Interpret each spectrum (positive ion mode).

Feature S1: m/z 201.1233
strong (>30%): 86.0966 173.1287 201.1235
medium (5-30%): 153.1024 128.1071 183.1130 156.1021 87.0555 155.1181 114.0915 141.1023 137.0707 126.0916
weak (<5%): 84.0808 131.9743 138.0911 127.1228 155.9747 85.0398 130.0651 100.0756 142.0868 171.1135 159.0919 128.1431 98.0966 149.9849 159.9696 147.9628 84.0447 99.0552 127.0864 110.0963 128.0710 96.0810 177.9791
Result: Ion C9H17N2O3+, likely [M+H]+ of C9H16N2O3; structure open. Class: Carboxylic acids and derivatives. (p = 0.95). RT 36 s.
Chance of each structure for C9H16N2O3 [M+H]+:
- CC(C)CC1N=C(O)C(CO)N=C1O 30%
- Cyclo-(Ile-Ser), CCC(C)C1NC(=O)C(CO)NC1=O 26%
- other 44%
Peak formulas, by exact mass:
- 84.0808: C5H10N+
- 86.0966: C5H12N+
- 87.0555: C3H7N2O+
- 114.0915: C6H12NO+ loss of C3H5NO2
- 126.0916: C7H12NO+ loss of C2H5NO2
- 128.1071: C7H14NO+ loss of C2H3NO2
- 137.0707: C7H9N2O+ loss of C2H8O2
- 141.1023: C7H13N2O+ loss of C2H4O2
- 153.1024: C8H13N2O+ loss of CH4O2
- 155.1181: C8H15N2O+ loss of CH2O2
- 156.1021: C8H14NO2+ loss of CH3NO
- 173.1287: C8H17N2O2+ loss of CO
- 183.1130: C9H15N2O2+ loss of H2O
- 201.1235: C9H17N2O3+ precursor

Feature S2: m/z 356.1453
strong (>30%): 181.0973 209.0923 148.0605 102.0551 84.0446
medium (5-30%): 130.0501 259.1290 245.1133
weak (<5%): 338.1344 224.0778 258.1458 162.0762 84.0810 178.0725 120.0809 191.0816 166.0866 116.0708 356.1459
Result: Ion formula probably C15H22N3O7+. (p = 0.90). RT 36 s.
Peak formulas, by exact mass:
- 84.0446: C4H6NO+
- 102.0551: C4H8NO2+
- 130.0501: C5H8NO3+
- 148.0605: C5H10NO4+
- 181.0973: C9H13N2O2+
- 209.0923: C10H13N2O3+
- 245.1133: C10H17N2O5+
- 259.1290: C11H19N2O5+ loss of C4H3NO2
- 338.1344: C15H20N3O6+ loss of H2O
- 356.1459: C15H22N3O7+ precursor

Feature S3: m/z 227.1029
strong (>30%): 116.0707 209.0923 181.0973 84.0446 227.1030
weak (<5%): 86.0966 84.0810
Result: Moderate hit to PyroGlu-Pro, O=C1CCC(C(=O)N2CCCC2C(=O)O)N1; C10H14N2O4 as [M+H]+. The formula is firmer than the structure. Class: Carboxylic acids and derivatives. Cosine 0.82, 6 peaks. RT 38 s.
Peak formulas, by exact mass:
- 84.0446: C4H6NO+
- 84.0810: C5H10N+
- 86.0966: C5H12N+
- 116.0707: C5H10NO2+
- 181.0973: C9H13N2O2+ loss of CH2O2
- 209.0923: C10H13N2O3+ loss of H2O
- 227.1030: C10H15N2O4+ precursor

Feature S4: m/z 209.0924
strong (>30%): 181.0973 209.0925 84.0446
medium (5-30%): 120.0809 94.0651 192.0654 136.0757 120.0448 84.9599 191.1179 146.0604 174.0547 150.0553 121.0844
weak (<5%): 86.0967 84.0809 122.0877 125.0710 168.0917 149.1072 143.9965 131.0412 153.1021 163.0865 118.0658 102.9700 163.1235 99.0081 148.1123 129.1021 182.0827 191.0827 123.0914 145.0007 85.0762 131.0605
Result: Ion formula C10H13N2O3+; adduct and structure open. (p = 1.00). RT 39 s.
Peak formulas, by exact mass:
- 84.0446: C4H6NO+
- 84.0809: C5H10N+
- 94.0651: C6H8N+
- 120.0448: C7H6NO+ loss of C3H7NO2
- 120.0809: C8H10N+ loss of C2H3NO3
- 125.0710: C6H9N2O+ loss of C4H4O2
- 136.0757: C8H10NO+ loss of C2H3NO2
- 146.0604: C9H8NO+ loss of CH5NO2
- 150.0553: C8H8NO2+ loss of C2H5NO
- 174.0547: C10H8NO2+ loss of H2O + NH3
- 181.0973: C9H13N2O2+ loss of CO
- 192.0654: C10H10NO3+ loss of NH3
- 209.0925: C10H13N2O3+ precursor

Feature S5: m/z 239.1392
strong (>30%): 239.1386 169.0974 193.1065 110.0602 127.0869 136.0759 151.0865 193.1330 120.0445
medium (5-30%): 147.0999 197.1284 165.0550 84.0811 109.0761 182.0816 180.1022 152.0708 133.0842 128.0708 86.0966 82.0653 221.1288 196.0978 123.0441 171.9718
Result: Ion formula C12H19N2O3+; adduct and structure open. (p = 0.97). RT 40 s.
Peak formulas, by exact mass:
- 82.0653: C5H8N+
- 84.0811: C5H10N+
- 86.0966: C5H12N+
- 109.0761: C6H9N2+
- 110.0602: C6H8NO+
- 120.0445: C7H6NO+
- 123.0441: C7H7O2+
- 127.0869: C6H11N2O+
- 128.0708: C6H10NO2+
- 136.0759: C8H10NO+
- 151.0865: C8H11N2O+ loss of C4H8O2
- 152.0708: C8H10NO2+ loss of C4H9NO
- 165.0550: C9H9O3+ loss of C3H10N2
- 169.0974: C8H13N2O2+ loss of C4H6O
- 180.1022: C10H14NO2+ loss of C2H5NO
- 182.0816: C9H12NO3+ loss of C3H7N
- 193.1330: C11H17N2O+ loss of CH2O2
- 196.0978: C10H14NO3+ loss of C2H5N
- 197.1284: C10H17N2O2+ loss of C2H2O
- 221.1288: C12H17N2O2+ loss of H2O
- 239.1386: C12H19N2O3+ precursor

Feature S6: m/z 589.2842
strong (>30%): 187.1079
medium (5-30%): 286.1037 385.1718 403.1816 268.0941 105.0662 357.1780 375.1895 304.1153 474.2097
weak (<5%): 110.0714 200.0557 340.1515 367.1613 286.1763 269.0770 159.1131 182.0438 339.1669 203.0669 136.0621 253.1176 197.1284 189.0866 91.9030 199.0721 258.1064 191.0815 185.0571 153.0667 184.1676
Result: Ion C24H41N6O11+, likely [M+H]+ of C24H40N6O11; structure open. (p = 0.92). RT 40 s.
Chance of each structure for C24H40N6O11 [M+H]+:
- CC(NC(=O)C1CCCN1C(=O)C(NC(=O)C(NC(=O)C(CC(=O)O)NC(=O)C(N)CO)C(C)O)C(C)C)C(=O)O (in silico) 11%
- other 89%
Peak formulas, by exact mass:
- 105.0662: C3H9N2O2+
- 110.0714: C5H8N3+
- 187.1079: C8H15N2O3+
- 200.0557: C8H10NO5+
- 269.0770: C11H13N2O6+
- 286.1037: C11H16N3O6+
- 286.1763: C13H24N3O4+
- 340.1515: C15H22N3O6+
- 357.1780: C15H25N4O6+
- 403.1816: C16H27N4O8+
- 474.2097: C20H32N3O10+

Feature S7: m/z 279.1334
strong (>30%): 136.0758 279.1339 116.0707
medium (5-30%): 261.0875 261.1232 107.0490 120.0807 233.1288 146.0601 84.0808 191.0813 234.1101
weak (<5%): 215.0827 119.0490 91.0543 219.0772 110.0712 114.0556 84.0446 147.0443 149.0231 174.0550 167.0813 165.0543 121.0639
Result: Ion C14H19N2O4+, likely [M+H]+ of C14H18N2O4; structure open. Class: Carboxylic acids and derivatives. (p = 0.91). RT 41 s.
Chance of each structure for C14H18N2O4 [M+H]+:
- tyrosyl-proline, NC(Cc1ccc(O)cc1)C(=O)N1CCCC1C(=O)O 30%
- prolyltyrosine, O=C(O)C(Cc1ccc(O)cc1)NC(=O)C1CCCN1 3%
- other 67%
Peak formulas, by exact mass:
- 84.0808: C5H10N+
- 91.0543: C7H7+
- 107.0490: C7H7O+
- 116.0707: C5H10NO2+
- 119.0490: C8H7O+
- 120.0807: C8H10N+
- 136.0758: C8H10NO+
- 146.0601: C9H8NO+
- 191.0813: C10H11N2O2+ loss of C4H8O2
- 219.0772: C11H11N2O3+ loss of C3H8O
- 233.1288: C13H17N2O2+ loss of CH2O2
- 261.1232: C14H17N2O3+ loss of H2O
- 279.1339: C14H19N2O4+ precursor

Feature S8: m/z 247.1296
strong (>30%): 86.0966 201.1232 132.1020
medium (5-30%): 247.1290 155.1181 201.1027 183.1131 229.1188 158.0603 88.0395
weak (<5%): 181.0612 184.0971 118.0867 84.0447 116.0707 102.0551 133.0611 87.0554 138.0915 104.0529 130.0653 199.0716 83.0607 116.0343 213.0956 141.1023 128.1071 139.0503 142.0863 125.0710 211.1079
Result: Ion formula C10H19N2O5+; adduct and structure open. (p = 1.00). RT 41 s.
Peak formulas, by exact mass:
- 86.0966: C5H12N+
- 88.0395: C3H6NO2+
- 132.1020: C6H14NO2+
- 155.1181: C8H15N2O+ loss of C2H4O4
- 158.0603: C10H8NO+ loss of H11NO4
- 181.0612: C8H9N2O3+ loss of C2H10O2
- 183.1131: C9H15N2O2+ loss of CH2O2 + H2O
- 184.0971: C9H14NO3+ loss of CH5NO2
- 201.1232: C9H17N2O3+ loss of CH2O2
- 229.1188: C10H17N2O4+ loss of H2O
- 247.1290: C10H19N2O5+ precursor

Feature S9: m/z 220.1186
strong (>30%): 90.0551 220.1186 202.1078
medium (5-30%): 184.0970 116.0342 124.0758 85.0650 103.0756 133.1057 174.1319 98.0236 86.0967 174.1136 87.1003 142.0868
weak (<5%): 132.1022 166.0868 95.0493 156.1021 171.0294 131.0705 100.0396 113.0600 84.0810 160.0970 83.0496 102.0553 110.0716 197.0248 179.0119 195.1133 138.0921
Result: [M+H]+, C9H17NO5, C(CNC(=O)C(O)C(C)(C)CO)C(=O)O, pantothenic acid [level 2]. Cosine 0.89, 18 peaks. RT 45 s.
Peak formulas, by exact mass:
- 83.0496: C5H7O+
- 85.0650: C5H9O+
- 86.0967: C5H12N+
- 90.0551: C3H8NO2+
- 95.0493: C6H7O+
- 98.0236: C4H4NO2+
- 100.0396: C4H6NO2+
- 103.0756: C5H11O2+
- 113.0600: C6H9O2+
- 116.0342: C4H6NO3+
- 124.0758: C7H10NO+ loss of C2H8O4
- 131.0705: C6H11O3+ loss of C3H7NO2
- 142.0868: C7H12NO2+ loss of C2H6O3
- 156.1021: C8H14NO2+ loss of CH2O2 + H2O
- 160.0970: C7H14NO3+ loss of C2H4O2
- 166.0868: C9H12NO2+ loss of 3 H2O
- 184.0970: C9H14NO3+ loss of 2 H2O
- 202.1078: C9H16NO4+ loss of H2O
- 220.1186: C9H18NO5+ precursor

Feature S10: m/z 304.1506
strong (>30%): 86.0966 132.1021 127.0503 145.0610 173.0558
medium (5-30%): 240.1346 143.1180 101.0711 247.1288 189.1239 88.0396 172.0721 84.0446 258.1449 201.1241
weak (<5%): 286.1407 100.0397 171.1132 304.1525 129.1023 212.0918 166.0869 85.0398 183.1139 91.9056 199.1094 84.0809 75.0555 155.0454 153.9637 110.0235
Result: Ion C12H22N3O6+, likely [M+H]+ of C12H21N3O6; structure open. Class: Polypeptides. (p = 0.98). RT 45 s.
Chance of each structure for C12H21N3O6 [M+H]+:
- Asp-Gly-Leu, CC(C)CC(NC(=O)CNC(=O)C(N)CC(=O)O)C(=O)O 16%
- Asp-Gly-Ile, CCC(C)C(NC(=O)CNC(=O)C(N)CC(=O)O)C(=O)O 9%
- other 75%
Peak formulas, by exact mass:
- 84.0446: C4H6NO+
- 86.0966: C5H12N+
- 88.0396: C3H6NO2+
- 101.0711: C4H9N2O+
- 127.0503: C5H7N2O2+
- 132.1021: C6H14NO2+
- 143.1180: C7H15N2O+
- 145.0610: C5H9N2O3+
- 172.0721: C6H10N3O3+
- 173.0558: C6H9N2O4+
- 189.1239: C8H17N2O3+
- 201.1241: C9H17N2O3+
- 240.1346: C11H18N3O3+ loss of CH2O2 + H2O
- 247.1288: C10H19N2O5+ loss of C2H3NO
- 258.1449: C11H20N3O4+ loss of CH2O2
- 304.1525: C12H22N3O6+ precursor

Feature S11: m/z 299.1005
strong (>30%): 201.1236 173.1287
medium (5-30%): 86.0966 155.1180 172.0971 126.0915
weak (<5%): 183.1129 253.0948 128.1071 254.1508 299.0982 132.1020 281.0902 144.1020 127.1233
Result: Ion C9H20N2O7P+, likely [M+H]+ of C9H19N2O7P; structure open. (p = 0.99). RT 46 s.
Peak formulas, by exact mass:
- 86.0966: C5H12N+
- 126.0915: C7H12NO+
- 155.1180: C8H15N2O+
- 172.0971: C8H14NO3+
- 173.1287: C8H17N2O2+
- 201.1236: C9H17N2O3+ loss of H3PO4
- 299.0982: C9H20N2O7P+ precursor

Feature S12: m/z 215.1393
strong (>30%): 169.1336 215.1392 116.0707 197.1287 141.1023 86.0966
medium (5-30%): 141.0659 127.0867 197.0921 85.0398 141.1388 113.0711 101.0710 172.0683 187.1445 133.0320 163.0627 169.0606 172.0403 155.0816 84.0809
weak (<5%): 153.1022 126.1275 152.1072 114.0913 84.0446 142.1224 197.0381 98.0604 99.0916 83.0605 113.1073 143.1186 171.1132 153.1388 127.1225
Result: Ion formula C10H19N2O3+; adduct and structure open. (p = 1.00). RT 46 s.
Peak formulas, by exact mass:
- 84.0809: C5H10N+
- 85.0398: C3H5N2O+
- 86.0966: C5H12N+
- 101.0710: C4H9N2O+
- 113.0711: C5H9N2O+
- 114.0913: C6H12NO+
- 116.0707: C5H10NO2+ loss of C5H9NO
- 126.1275: C8H16N+ loss of C2H3NO3
- 127.0867: C6H11N2O+ loss of C4H8O2
- 141.0659: C6H9N2O2+ loss of C4H10O
- 141.1023: C7H13N2O+ loss of C3H6O2
- 141.1388: C8H17N2+ loss of C2H2O3
- 152.1072: C9H14NO+ loss of CH5NO2
- 153.1022: C8H13N2O+ loss of C2H6O2
- 155.0816: C7H11N2O2+ loss of C3H8O
- 169.1336: C9H17N2O+ loss of CH2O2
- 187.1445: C9H19N2O2+ loss of CO
- 197.1287: C10H17N2O2+ loss of H2O
- 215.1392: C10H19N2O3+ precursor

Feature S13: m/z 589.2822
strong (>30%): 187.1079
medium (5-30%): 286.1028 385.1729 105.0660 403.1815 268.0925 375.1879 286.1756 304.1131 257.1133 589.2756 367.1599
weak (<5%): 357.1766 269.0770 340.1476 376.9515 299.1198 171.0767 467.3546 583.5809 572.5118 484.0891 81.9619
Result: Ion C24H41N6O11+, likely [M+H]+ of C24H40N6O11; structure open. (p = 0.91). RT 46 s.
Chance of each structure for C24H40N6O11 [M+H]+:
- CC(NC(=O)C1CCCN1C(=O)C(NC(=O)C(NC(=O)C(CC(=O)O)NC(=O)C(N)CO)C(C)O)C(C)C)C(=O)O (in silico) 11%
- other 89%
Peak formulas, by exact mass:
- 105.0660: C3H9N2O2+
- 187.1079: C8H15N2O3+
- 257.1133: C11H17N2O5+
- 268.0925: C11H14N3O5+
- 286.1028: C11H16N3O6+
- 286.1756: C13H24N3O4+
- 367.1599: C15H27O10+
- 385.1729: C16H25N4O7+
- 403.1815: C16H27N4O8+

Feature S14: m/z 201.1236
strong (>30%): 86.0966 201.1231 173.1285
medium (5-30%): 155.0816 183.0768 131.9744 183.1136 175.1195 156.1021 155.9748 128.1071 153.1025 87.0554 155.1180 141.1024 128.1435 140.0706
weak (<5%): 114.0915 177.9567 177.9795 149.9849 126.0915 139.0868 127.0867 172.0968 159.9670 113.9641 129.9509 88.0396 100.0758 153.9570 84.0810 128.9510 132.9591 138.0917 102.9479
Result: Ion formula C9H17N2O3+; adduct and structure open. May be an in-source fragment. (p = 0.99). RT 47 s.
Peak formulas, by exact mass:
- 86.0966: C5H12N+
- 87.0554: C3H7N2O+
- 114.0915: C6H12NO+ loss of C3H5NO2
- 126.0915: C7H12NO+ loss of C2H5NO2
- 128.1071: C7H14NO+ loss of C2H3NO2
- 140.0706: C7H10NO2+ loss of C2H7NO
- 141.1024: C7H13N2O+ loss of C2H4O2
- 153.1025: C8H13N2O+ loss of CH4O2
- 155.0816: C7H11N2O2+ loss of C2H6O
- 155.1180: C8H15N2O+ loss of CH2O2
- 156.1021: C8H14NO2+ loss of CH3NO
- 173.1285: C8H17N2O2+ loss of CO
- 183.1136: C9H15N2O2+ loss of H2O
- 201.1231: C9H17N2O3+ precursor

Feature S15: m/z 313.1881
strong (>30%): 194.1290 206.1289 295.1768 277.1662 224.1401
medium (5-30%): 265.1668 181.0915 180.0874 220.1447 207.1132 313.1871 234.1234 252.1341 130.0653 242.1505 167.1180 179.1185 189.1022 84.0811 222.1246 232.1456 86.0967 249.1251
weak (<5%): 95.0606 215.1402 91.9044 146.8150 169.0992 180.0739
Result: Ion C14H25N4O4+, likely [M+H]+ of C14H24N4O4; structure open. Class: Carboxylic acids and derivatives. (p = 0.91). RT 48 s.
Peak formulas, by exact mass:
- 84.0811: C5H10N+
- 86.0967: C5H12N+
- 95.0606: C5H7N2+
- 130.0653: C9H8N+
- 167.1180: C9H15N2O+
- 179.1185: C10H15N2O+
- 189.1022: C11H13N2O+
- 194.1290: C10H16N3O+
- 206.1289: C11H16N3O+
- 207.1132: C11H15N2O2+
- 215.1402: C10H19N2O3+ loss of C4H6N2O
- 220.1447: C12H18N3O+ loss of C2H7NO3
- 222.1246: C11H16N3O2+ loss of C3H9NO2
- 224.1401: C11H18N3O2+ loss of C3H7NO2
- 232.1456: C13H18N3O+ loss of CH7NO3
- 234.1234: C12H16N3O2+ loss of C2H9NO2
- 242.1505: C11H20N3O3+ loss of C3H5NO
- 252.1341: C12H18N3O3+ loss of C2H7NO
- 265.1668: C13H21N4O2+ loss of CH4O2
- 277.1662: C14H21N4O2+ loss of 2 H2O
- 295.1768: C14H23N4O3+ loss of H2O
- 313.1871: C14H25N4O4+ precursor

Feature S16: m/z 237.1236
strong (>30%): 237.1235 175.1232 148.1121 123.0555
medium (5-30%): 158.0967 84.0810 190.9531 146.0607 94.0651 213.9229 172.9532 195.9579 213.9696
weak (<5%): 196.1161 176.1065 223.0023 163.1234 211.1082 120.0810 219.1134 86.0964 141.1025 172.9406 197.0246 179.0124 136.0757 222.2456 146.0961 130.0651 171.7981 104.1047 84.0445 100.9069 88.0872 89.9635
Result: Ion formula C12H17N2O3+; adduct and structure open. (p = 0.99). RT 49 s.
Chance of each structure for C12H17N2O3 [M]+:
- NC(=O)c1ccc[n+](CCCCCC(=O)O)c1 (in silico) 12%
- other 88%
Peak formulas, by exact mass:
- 84.0445: C4H6NO+
- 84.0810: C5H10N+
- 86.0964: C5H12N+
- 94.0651: C6H8N+
- 120.0810: C8H10N+
- 123.0555: C6H7N2O+
- 130.0651: C9H8N+
- 136.0757: C8H10NO+
- 141.1025: C7H13N2O+ loss of C5H4O2
- 146.0607: C9H8NO+ loss of C3H9NO2
- 146.0961: C10H12N+ loss of C2H5NO3
- 148.1121: C10H14N+ loss of C2H3NO3
- 158.0967: C11H12N+ loss of CH5NO3
- 163.1234: C10H15N2+ loss of C2H2O3
- 175.1232: C11H15N2+ loss of CH2O3
- 176.1065: C11H14NO+ loss of CH3NO2
- 211.1082: C10H15N2O3+ loss of C2H2
- 219.1134: C12H15N2O2+ loss of H2O
- 237.1235: C12H17N2O3+ precursor

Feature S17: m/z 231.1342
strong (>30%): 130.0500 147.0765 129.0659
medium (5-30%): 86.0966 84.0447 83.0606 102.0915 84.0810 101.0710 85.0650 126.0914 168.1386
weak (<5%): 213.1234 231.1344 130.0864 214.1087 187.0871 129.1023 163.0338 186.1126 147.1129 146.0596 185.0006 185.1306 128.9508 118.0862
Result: Ion C10H19N2O4+, likely [M+H]+ of C10H18N2O4; structure open. Class: Carboxylic acids and derivatives. (p = 0.99). RT 49 s.
Chance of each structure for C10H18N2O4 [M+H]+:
- valerylglutamine, CCCCC(=O)NC(CCC(N)=O)C(=O)O 29%
- isovalerylglutamine, CC(C)CC(=O)NC(CCC(N)=O)C(=O)O 10%
- other 61%
Peak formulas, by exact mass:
- 83.0606: C4H7N2+
- 84.0447: C4H6NO+
- 84.0810: C5H10N+
- 85.0650: C5H9O+
- 86.0966: C5H12N+
- 101.0710: C4H9N2O+
- 102.0915: C5H12NO+
- 126.0914: C7H12NO+
- 129.0659: C5H9N2O2+
- 130.0500: C5H8NO3+
- 147.0765: C5H11N2O3+ loss of C5H8O
- 213.1234: C10H17N2O3+ loss of H2O
- 231.1344: C10H19N2O4+ precursor

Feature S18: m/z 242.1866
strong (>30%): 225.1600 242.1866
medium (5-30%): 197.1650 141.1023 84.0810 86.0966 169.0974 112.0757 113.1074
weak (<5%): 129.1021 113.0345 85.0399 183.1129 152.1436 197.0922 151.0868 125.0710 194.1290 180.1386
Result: Ion C12H24N3O2+, likely [M+H]+ of C12H23N3O2; structure open. (p = 0.74). RT 49 s.
Chance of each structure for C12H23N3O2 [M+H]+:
- 3-(4-aminobutyl)-6-(2-methylpropyl)piperazine-2,5-dione, CC(C)CC1NC(=O)C(CCCCN)NC1=O 40%
- 3-(4-aminobutyl)-6-[(2S)-butan-2-yl]piperazine-2,5-dione, CCC(C)C1NC(=O)C(CCCCN)NC1=O (in silico) 10%
- other 50%
Peak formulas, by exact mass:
- 84.0810: C5H10N+
- 85.0399: C3H5N2O+
- 86.0966: C5H12N+
- 112.0757: C6H10NO+
- 113.0345: C4H5N2O2+
- 113.1074: C6H13N2+
- 129.1021: C6H13N2O+
- 141.1023: C7H13N2O+
- 169.0974: C8H13N2O2+ loss of C4H11N
- 183.1129: C9H15N2O2+ loss of C3H9N
- 197.1650: C11H21N2O+ loss of CH3NO
- 225.1600: C12H21N2O2+ loss of NH3
- 242.1866: C12H24N3O2+ precursor

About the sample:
Organism: Bacillus subtilis
Mass spectrometer: Q Exactive
Study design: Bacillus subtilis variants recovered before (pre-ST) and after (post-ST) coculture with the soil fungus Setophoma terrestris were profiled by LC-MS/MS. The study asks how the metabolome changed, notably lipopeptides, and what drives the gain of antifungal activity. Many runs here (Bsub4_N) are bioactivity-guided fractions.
Project: Bacillus-Fungus interaction IV
